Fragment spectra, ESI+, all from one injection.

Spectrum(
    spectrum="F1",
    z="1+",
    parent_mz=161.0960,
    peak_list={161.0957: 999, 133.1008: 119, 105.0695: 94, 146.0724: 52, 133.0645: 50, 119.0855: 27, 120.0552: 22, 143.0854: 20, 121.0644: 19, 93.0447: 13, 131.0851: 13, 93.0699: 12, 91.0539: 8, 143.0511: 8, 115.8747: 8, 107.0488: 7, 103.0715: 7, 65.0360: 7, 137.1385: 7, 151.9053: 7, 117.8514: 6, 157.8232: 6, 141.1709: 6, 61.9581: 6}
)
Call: Composition C11H13O+; not identified further. Possibly formed in the source. RT 1544 s.
Peak formulas, by exact mass: 91.0539 C7H7+ (loss of C4H6O) | 93.0699 C7H9+ (loss of C4H4O) | 105.0695 C8H9+ (loss of C3H4O) | 107.0488 C7H7O+ (loss of C4H6) | 119.0855 C9H11+ (loss of C2H2O) | 121.0644 C8H9O+ (loss of C3H4) | 131.0851 C10H11+ (loss of CH2O) | 133.0645 C9H9O+ (loss of C2H4) | 133.1008 C10H13+ (loss of CO) | 143.0854 C11H11+ (loss of H2O) | 146.0724 C10H10O+• | 161.0957 C11H13O+ (precursor)

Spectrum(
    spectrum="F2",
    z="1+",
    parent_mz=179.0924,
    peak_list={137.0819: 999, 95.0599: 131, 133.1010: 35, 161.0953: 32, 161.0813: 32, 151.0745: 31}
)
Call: Composition C8H11N4O+; not identified further. RT 1551 s.
Peak formulas, by exact mass: 95.0599 C5H7N2+ (loss of C3H4N2O) | 137.0819 C6H9N4+ (loss of C2H2O)

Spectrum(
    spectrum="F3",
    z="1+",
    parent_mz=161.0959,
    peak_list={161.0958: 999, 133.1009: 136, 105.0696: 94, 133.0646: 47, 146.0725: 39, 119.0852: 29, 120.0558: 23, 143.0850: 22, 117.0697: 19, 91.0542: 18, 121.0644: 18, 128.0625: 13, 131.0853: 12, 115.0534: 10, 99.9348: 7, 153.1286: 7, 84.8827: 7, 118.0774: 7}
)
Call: Composition C11H13O+; not identified further. RT 1554 s.
Peak formulas, by exact mass: 91.0542 C7H7+ (loss of C4H6O) | 105.0696 C8H9+ (loss of C3H4O) | 115.0534 C9H7+ (loss of C2H6O) | 117.0697 C9H9+ (loss of C2H4O) | 119.0852 C9H11+ (loss of C2H2O) | 120.0558 C8H8O+• | 121.0644 C8H9O+ (loss of C3H4) | 131.0853 C10H11+ (loss of CH2O) | 133.0646 C9H9O+ (loss of C2H4) | 133.1009 C10H13+ (loss of CO) | 143.0850 C11H11+ (loss of H2O) | 146.0725 C10H10O+• | 161.0958 C11H13O+ (precursor)
Possible structures (probability): 2,8-dimethyl-3,4-dihydro-2H-chromen-4-ol, Cc1cccc2c1OC(C)CC2O as [M+H-H2O]+: 0.04 | 2,6-dimethyl-2H-chromene, Cc1ccc2c(c1)C=CC(C)O2 as [M+H]+: 0.03 | 2,7-dimethyl-2H-chromene, Cc1ccc2c(c1)OC(C)C=C2 as [M+H]+: 0.03 | Cc1ccc2c(c1)C(O)C(C)CO2 as [M+H-H2O]+ (in silico): 0.03 | none of these: 0.87

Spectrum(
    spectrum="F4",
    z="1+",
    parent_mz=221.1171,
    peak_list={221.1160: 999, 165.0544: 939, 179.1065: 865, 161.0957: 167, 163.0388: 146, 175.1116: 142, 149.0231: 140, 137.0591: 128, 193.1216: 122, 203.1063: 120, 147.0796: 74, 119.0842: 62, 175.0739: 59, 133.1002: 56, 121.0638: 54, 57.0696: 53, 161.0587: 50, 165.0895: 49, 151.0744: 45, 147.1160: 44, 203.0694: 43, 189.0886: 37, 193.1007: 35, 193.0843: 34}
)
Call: Composition C13H17O3+; not identified further. RT 1548 s.
Peak formulas, by exact mass: 57.0696 C4H9+ | 121.0638 C8H9O+ | 133.1002 C10H13+ (loss of C3H4O3) | 137.0591 C8H9O2+ (loss of C5H8O) | 147.0796 C10H11O+ (loss of C3H6O2) | 147.1160 C11H15+ (loss of C2H2O3) | 149.0231 C8H5O3+ (loss of C5H12) | 151.0744 C9H11O2+ (loss of C4H6O) | 161.0587 C10H9O2+ (loss of C3H8O) | 161.0957 C11H13O+ (loss of C2H4O2) | 163.0388 C9H7O3+ (loss of C4H10) | 165.0544 C9H9O3+ (loss of C4H8) | 175.1116 C12H15O+ (loss of CH2O2) | 179.1065 C11H15O2+ (loss of C2H2O) | 193.1216 C12H17O2+ (loss of CO) | 203.1063 C13H15O2+ (loss of H2O) | 221.1160 C13H17O3+ (precursor)

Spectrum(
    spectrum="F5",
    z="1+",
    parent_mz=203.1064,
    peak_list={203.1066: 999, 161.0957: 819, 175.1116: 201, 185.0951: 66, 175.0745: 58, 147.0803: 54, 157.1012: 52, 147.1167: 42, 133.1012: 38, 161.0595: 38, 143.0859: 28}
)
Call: Composition C13H15O2+; not identified further. RT 1553 s.
Peak formulas, by exact mass: 133.1012 C10H13+ (loss of C3H2O2) | 147.0803 C10H11O+ (loss of C3H4O) | 147.1167 C11H15+ (loss of C2O2) | 157.1012 C12H13+ (loss of CH2O2) | 161.0595 C10H9O2+ (loss of C3H6) | 161.0957 C11H13O+ (loss of C2H2O) | 175.0745 C11H11O2+ (loss of C2H4) | 175.1116 C12H15O+ (loss of CO) | 185.0951 C13H13O+ (loss of H2O) | 203.1066 C13H15O2+ (precursor)

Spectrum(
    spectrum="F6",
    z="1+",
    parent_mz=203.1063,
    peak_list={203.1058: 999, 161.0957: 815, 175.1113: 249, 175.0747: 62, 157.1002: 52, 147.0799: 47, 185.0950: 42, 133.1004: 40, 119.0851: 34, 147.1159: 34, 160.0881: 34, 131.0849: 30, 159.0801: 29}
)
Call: Composition C13H15O2+; not identified further. RT 1552 s.
Peak formulas, by exact mass: 119.0851 C9H11+ (loss of C4H4O2) | 133.1004 C10H13+ (loss of C3H2O2) | 147.0799 C10H11O+ (loss of C3H4O) | 147.1159 C11H15+ (loss of C2O2) | 157.1002 C12H13+ (loss of CH2O2) | 161.0957 C11H13O+ (loss of C2H2O) | 175.0747 C11H11O2+ (loss of C2H4) | 175.1113 C12H15O+ (loss of CO) | 185.0950 C13H13O+ (loss of H2O) | 203.1058 C13H15O2+ (precursor)

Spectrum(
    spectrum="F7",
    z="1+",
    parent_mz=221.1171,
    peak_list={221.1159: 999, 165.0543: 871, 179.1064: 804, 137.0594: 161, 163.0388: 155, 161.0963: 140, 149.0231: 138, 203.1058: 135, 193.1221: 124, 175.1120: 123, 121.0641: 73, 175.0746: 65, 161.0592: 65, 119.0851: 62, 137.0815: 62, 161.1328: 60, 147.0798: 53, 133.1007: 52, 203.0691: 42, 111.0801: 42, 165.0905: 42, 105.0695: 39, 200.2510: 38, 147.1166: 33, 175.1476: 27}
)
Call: Composition C13H17O3+; not identified further. RT 1546 s.
Peak formulas, by exact mass: 105.0695 C8H9+ | 111.0801 C7H11O+ | 119.0851 C9H11+ | 121.0641 C8H9O+ | 133.1007 C10H13+ (loss of C3H4O3) | 137.0594 C8H9O2+ (loss of C5H8O) | 147.0798 C10H11O+ (loss of C3H6O2) | 149.0231 C8H5O3+ (loss of C5H12) | 161.0592 C10H9O2+ (loss of C3H8O) | 161.0963 C11H13O+ (loss of C2H4O2) | 163.0388 C9H7O3+ (loss of C4H10) | 165.0543 C9H9O3+ (loss of C4H8) | 165.0905 C10H13O2+ (loss of C3H4O) | 175.0746 C11H11O2+ (loss of C2H6O) | 175.1120 C12H15O+ (loss of CH2O2) | 179.1064 C11H15O2+ (loss of C2H2O) | 193.1221 C12H17O2+ (loss of CO) | 203.1058 C13H15O2+ (loss of H2O) | 221.1159 C13H17O3+ (precursor)

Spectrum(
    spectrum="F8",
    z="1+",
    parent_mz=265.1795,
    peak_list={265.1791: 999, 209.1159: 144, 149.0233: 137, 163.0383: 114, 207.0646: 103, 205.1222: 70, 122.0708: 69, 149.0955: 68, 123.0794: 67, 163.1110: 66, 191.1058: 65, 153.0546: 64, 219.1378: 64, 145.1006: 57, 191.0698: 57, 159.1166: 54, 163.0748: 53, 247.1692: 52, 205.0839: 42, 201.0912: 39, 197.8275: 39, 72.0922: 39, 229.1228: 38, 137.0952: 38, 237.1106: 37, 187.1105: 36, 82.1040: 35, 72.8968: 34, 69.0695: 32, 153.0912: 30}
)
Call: Composition C16H25O3+; not identified further. RT 1554 s.
Peak formulas, by exact mass: 69.0695 C5H9+ | 123.0794 C8H11O+ | 137.0952 C9H13O+ | 145.1006 C11H13+ | 149.0955 C10H13O+ | 153.0546 C8H9O3+ | 153.0912 C9H13O2+ | 159.1166 C12H15+ | 163.0748 C10H11O2+ | 163.1110 C11H15O+ | 187.1105 C13H15O+ (loss of C3H10O2) | 191.1058 C12H15O2+ (loss of C4H10O) | 205.1222 C13H17O2+ (loss of C3H8O) | 209.1159 C12H17O3+ (loss of C4H8) | 219.1378 C14H19O2+ (loss of C2H6O) | 247.1692 C16H23O2+ (loss of H2O) | 265.1791 C16H25O3+ (precursor)

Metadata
Source given for the study: environmental samples
Acquired on: Q Exactive
Preparation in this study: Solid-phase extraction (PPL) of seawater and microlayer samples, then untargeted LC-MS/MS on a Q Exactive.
Setting: seaspray mesocosm
Extract: solid-phase extraction (PPL)
Material: dissolved organic matter
Study: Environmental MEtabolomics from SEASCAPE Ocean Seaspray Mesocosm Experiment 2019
